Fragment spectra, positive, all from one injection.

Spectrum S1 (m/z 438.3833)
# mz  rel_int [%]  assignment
239.1471  100  C10H23O6+
421.3477  91  C23H49O6+ (loss of NH3)
422.3530  19
133.0854  18
177.1101  13
423.3579  12
240.1521  10
241.1547  9
134.0896  9
247.1446  6
Assignment: C23H52NO6+; most likely C23H48O6 as [M+NH4]+. No structure assigned. Likely class: Organooxygen compounds. Confidence 0.92. Eluted at 6.8 min.
Possible structures for C23H48O6 [M+NH4]+ (probability): 2-[2-[2-[2-(2-tridecoxyethoxy)ethoxy]ethoxy]ethoxy]ethanol, CCCCCCCCCCCCCOCCOCCOCCOCCOCCO: 37%; CCCCCCCCCCC(C)COCCOCCOCCOCCOCCO (in silico): 3%; something else: 60%

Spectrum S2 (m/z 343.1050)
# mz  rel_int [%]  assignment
181.0482  100  C9H9O4+
163.0742  51  C10H11O2+
325.0923  23  C15H17O8+ (loss of H2O)
199.0579  17  C9H11O5+
343.1049  13
97.0272  12  C5H5O2+
105.0323  12  C7H5O+
341.1917  8
110.0361  8
164.0745  8
Assignment: Composition C15H19O9+; not identified further. Confidence 0.99. Eluted at 2.9 min.

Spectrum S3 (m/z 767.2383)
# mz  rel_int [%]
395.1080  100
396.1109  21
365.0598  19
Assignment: Composition C40H40NaO14+; not identified further. Likely class: Flavonoids. Confidence 1.00. Eluted at 4.9 min.
Possible structures for C20H20O7 [2M+Na]+ (probability): Tangeritin, COc1ccc(-c2cc(=O)c3c(OC)c(OC)c(OC)c(OC)c3o2)cc1: 30%; 5,6,7,8-tetramethoxy-2-(2-methoxyphenyl)chromen-4-one, COc1ccccc1-c1cc(=O)c2c(OC)c(OC)c(OC)c(OC)c2o1: 4%; something else: 66%

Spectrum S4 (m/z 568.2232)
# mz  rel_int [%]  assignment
149.0577  100  C9H9O2+
341.1018  64  C19H17O6+
193.0839  52  C11H13O3+
105.0322  24  C7H5O+
342.1019  15
150.0633  15
194.0896  11
386.1360  6  C24H20NO4+
343.1086  5
227.1588  4
Assignment: C30H34NO10+; most likely C30H30O10 as [M+NH4]+. No structure assigned. Confidence 0.92. Eluted at 6.0 min.
Possible structures for C30H30O10 [M+NH4]+ (probability): O=C(OCCOCCOC(=O)c1ccccc1C(=O)OCCOCCOC(=O)c1ccccc1)c1ccccc1 (in silico): 15%; O=C(OCCOCCOC(=O)c1ccc(C(=O)OCCOCCOC(=O)c2ccccc2)cc1)c1ccccc1 (in silico): 4%; something else: 81%

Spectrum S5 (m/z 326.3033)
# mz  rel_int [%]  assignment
285.2780  100  C18H37O2+ (loss of C2H3N)
303.2863  17
267.2678  17  C18H35O+ (loss of C2H5NO)
286.2801  12
103.0752  7  C5H11O2+
111.1145  6  C8H15+
152.1501  5
304.2940  4
Assignment: Composition C20H40NO2+; not identified further. Confidence 0.95. Eluted at 1.7 min.

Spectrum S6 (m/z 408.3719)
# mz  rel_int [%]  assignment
391.3388  100  C22H47O5+ (loss of NH3)
195.1204  67  C8H19O5+
392.3456  45
177.1118  29
133.0852  16
393.3483  13
285.2689  11
111.1148  10  C8H15+
196.1223  9
197.2164  9
Assignment: C22H50NO5+; most likely C22H46O5 as [M+NH4]+. No structure assigned. Confidence 0.94. Eluted at 7.4 min.
Possible structures for C22H46O5 [M+NH4]+ (probability): 2-[2-[2-(2-tetradecoxyethoxy)ethoxy]ethoxy]ethanol, CCCCCCCCCCCCCCOCCOCCOCCOCCO: 45%; CCCCCCCCCCC(C)CCOCCOCCOCCOCCO (in silico): 3%; something else: 52%

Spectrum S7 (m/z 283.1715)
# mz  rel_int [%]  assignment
107.0485  100  C7H7O+
189.1255  25  C13H17O+ (loss of C6H6O)
108.0523  22
283.1674  18  precursor
133.0651  17  C9H9O+
147.0784  8  C10H11O+
121.0664  7
175.1112  6  C12H15O+
223.0947  5
117.0893  5  C6H13O2+
Assignment: Composition C19H23O2+; not identified further. Confidence 1.00. Eluted at 3.6 min.
Possible structures for C19H24O3 [M+H-H2O]+ (probability): Centrolobol, Oc1ccc(CCCCC(O)CCc2ccc(O)cc2)cc1: 10%; something else: 90%

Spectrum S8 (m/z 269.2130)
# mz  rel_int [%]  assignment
205.1934  100  C15H25+ (loss of CH2O2 + H2O)
121.1004  46  C9H13+
155.1424  43  C10H19O+
225.2199  38  C15H29O+ (loss of CO2)
233.1887  37  C16H25O+ (loss of 2 H2O)
113.0954  36  C7H13O+
123.1170  35  C9H15+
215.1786  35  C16H23+ (loss of 3 H2O)
135.1157  29  C10H15+
223.2049  28  C15H27O+ (loss of CH2O2)
Assignment: Composition C16H29O3+; not identified further. Confidence 0.98. Eluted at 6.0 min.

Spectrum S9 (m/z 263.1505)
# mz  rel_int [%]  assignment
227.1262  100  C12H19O4+ (loss of 2 H2O)
245.1369  80  C12H21O5+ (loss of H2O)
125.0940  56  C8H13O+
171.1001  53  C9H15O3+ (loss of C3H8O3)
189.1116  52  C9H17O4+ (loss of C3H6O2)
228.1304  29
209.1521  22
153.0912  18  C9H13O2+
227.1639  12
182.1031  10
Assignment: C12H23O6+; most likely C12H22O6 as [M+H]+. No structure assigned. Likely class: Hydroxy acids and derivatives. Confidence 0.95. Eluted at 3.0 min.

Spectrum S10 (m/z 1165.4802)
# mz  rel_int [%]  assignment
249.1105  100  C14H17O4+
267.1225  83  C14H19O5+
250.1145  32
268.1252  10
411.1687  8  C31H23O+
583.2252  8
237.1124  7  C13H17O4+
429.1757  7  C20H29O10+
252.1346  6
421.1840  6  C22H29O8+
Assignment: Composition C56H77O26+; not identified further. Likely class: Lignan glycosides. Confidence 1.00. Eluted at 2.7 min.
Possible structures for C28H38O13 [2M+H]+ (probability): Lyoniresinol 9'-glucoside, COc1cc(C2c3c(cc(OC)c(O)c3OC)CC(CO)C2COC2OC(CO)C(O)C(O)C2O)cc(OC)c1O: 30%; Lyoniresinol 9-glucoside, COc1cc(C2c3c(cc(OC)c(O)c3OC)CC(COC3OC(CO)C(O)C(O)C3O)C2CO)cc(OC)c1O: 12%; COc1cc(C2c3c(cc(OC)c(OC)c3O)CC(COC3OC(CO)C(O)C(O)C3O)C2CO)cc(O)c1OC: 3%; something else: 55%

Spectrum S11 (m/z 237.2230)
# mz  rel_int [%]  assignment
237.2191  100  precursor
219.2089  66  C16H27+ (loss of H2O)
121.1007  39  C9H13+
135.1159  28  C10H15+
220.2118  24
109.0993  18  C8H13+
123.1158  17  C9H15+
149.1314  17  C11H17+ (loss of C5H12O)
163.1471  15  C12H19+ (loss of C4H10O)
137.1327  11  C10H17+
Assignment: Composition C16H29O+; not identified further. Confidence 0.98. Eluted at 7.2 min.
Possible structures for C16H28O [M+H]+ (probability): Ambroxide, CC1(C)CCCC2(C)C1CCC1(C)OCCC12: 10%; something else: 90%

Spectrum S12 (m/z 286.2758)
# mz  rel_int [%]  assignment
268.2617  100  C17H34NO+ (loss of H2O)
269.2672  28
238.2484  22
250.2533  21  C17H32N+ (loss of 2 H2O)
239.2577  13
113.0639  10
187.1449  9
95.0860  9  C7H11+
111.1168  9  C8H15+
141.1254  9  C9H17O+
Assignment: Composition C17H36NO2+; not identified further. Confidence 0.93. Eluted at 5.1 min.

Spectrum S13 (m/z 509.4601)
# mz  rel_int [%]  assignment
255.2301  100  C16H31O2+
237.2193  84  C16H29O+
219.2114  30  C16H27+
238.2205  28
139.1109  21  C9H15O+
220.2121  21
256.2346  21
135.1121  17
105.0704  16  C8H9+
153.1260  15  C10H17O+
Assignment: Composition C32H61O4+; not identified further. Confidence 0.98. Eluted at 7.2 min.

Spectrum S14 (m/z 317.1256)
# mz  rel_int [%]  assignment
209.0793  100  C11H13O4+
197.0812  56  C10H13O4+
263.0913  54  C14H15O5+ (loss of 3 H2O)
194.0575  52
281.0983  46  C14H17O6+ (loss of 2 H2O)
171.0981  37
149.0592  36  C9H9O2+
251.0927  28  C13H15O5+ (loss of CH6O3)
227.0893  27  C11H15O5+ (loss of C3H6O3)
182.0551  21
Assignment: Composition C14H21O8+; not identified further. May be an in-source fragment. Confidence 1.00. Eluted at 2.3 min.

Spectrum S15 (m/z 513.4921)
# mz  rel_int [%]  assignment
239.2348  100  C16H31O+
257.2454  58  C16H33O2+
275.2555  28  C16H35O3+
240.2374  21
177.0911  19
123.1170  17  C9H15+
276.2599  14
258.2515  13
109.1000  10  C8H13+
117.0938  10
Assignment: Composition C32H65O4+; not identified further. Confidence 0.99. Eluted at 7.6 min.

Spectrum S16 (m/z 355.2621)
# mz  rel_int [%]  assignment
130.0489  100  C5H8NO3+
147.0745  47  C5H11N2O3+
129.0643  34  C5H9N2O2+
209.1862  32
338.2390  15
135.1153  12  C10H15+
210.1906  12
339.2337  11
353.2244  10
167.0786  9  C8H11N2O2+
Assignment: Composition C19H35N2O4+; not identified further. Likely class: Carboxylic acids and derivatives. Confidence 0.93. Eluted at 5.3 min.

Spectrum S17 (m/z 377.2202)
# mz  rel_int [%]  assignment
171.1007  100  C9H15O3+
189.1110  92  C9H17O4+
248.1371  23
125.0954  20  C8H13O+
172.1041  11
179.0681  6  C10H11O3+
190.1134  6
153.0903  6  C9H13O2+
107.0840  5  C8H11+
191.1148  4
Assignment: Composition C18H33O8+; not identified further. Likely class: Fatty Acyls. Confidence 1.00. Eluted at 3.1 min.

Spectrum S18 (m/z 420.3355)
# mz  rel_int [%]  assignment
171.1368  100  C10H19O2+
339.2841  13  C21H39O3+ (loss of CH7NO3)
173.1409  11
101.0570  6
172.1404  6
340.2856  5
Assignment: C22H46NO6+; most likely C22H42O6 as [M+NH4]+. No structure assigned. Confidence 0.94. Eluted at 7.4 min.
Possible structures for C22H42O6 [M+NH4]+ (probability): 2-[2-(2-octanoyloxyethoxy)ethoxy]ethyl octanoate, CCCCCCCC(=O)OCCOCCOCCOC(=O)CCCCCCC: 21%; Triethylene glycol bis(2-ethylhexanoate), CCCCC(CC)C(=O)OCCOCCOCCOC(=O)C(CC)CCCC: 10%; something else: 69%

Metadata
Species: Homo sapiens
Instrument: maXis
Preparation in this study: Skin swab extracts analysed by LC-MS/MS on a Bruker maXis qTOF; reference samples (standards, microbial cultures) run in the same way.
Sample: material: skin swab
Title: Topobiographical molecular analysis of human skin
